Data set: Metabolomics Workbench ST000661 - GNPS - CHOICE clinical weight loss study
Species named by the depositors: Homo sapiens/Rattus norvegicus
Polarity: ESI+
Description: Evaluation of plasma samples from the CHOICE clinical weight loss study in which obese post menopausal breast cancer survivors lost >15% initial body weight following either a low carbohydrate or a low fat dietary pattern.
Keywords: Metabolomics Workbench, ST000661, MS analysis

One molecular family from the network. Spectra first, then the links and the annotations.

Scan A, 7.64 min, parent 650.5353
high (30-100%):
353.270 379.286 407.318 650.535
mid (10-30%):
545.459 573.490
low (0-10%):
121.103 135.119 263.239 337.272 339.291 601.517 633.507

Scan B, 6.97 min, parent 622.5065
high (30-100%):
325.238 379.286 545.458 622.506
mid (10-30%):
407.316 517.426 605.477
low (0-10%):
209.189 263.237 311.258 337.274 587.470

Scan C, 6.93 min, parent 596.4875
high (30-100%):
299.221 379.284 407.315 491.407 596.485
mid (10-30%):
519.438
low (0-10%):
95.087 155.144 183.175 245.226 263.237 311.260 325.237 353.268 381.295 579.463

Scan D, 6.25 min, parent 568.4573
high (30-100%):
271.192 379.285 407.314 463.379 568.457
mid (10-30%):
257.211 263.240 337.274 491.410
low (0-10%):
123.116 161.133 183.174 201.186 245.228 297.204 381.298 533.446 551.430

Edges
C to A: +54.048, +C4H6
C to B: +26.019, +C2H2
D to C: +28.030, +C2H4

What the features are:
C: Assigned ions: 407.315 C25H43O4+, 379.284 C23H39O4+, 299.221 C17H31O4+, 263.237 C18H31O+. triacylglycerol; TG 32:2; C35H62O6; [M+NH4]+.
A: [M+NH4]+ of TG 36:3, C39H68O6 (rule-based lipid annotation).
B: Main product ions: 545.458 C35H61O4+, 407.316 C25H43O4+, 379.286 C23H39O4+, 325.238 C19H33O4+. Ion formula probably C37H68NO6+.
D: Level 3: TG 30:2 | C33H58O6 | [M+NH4]+.
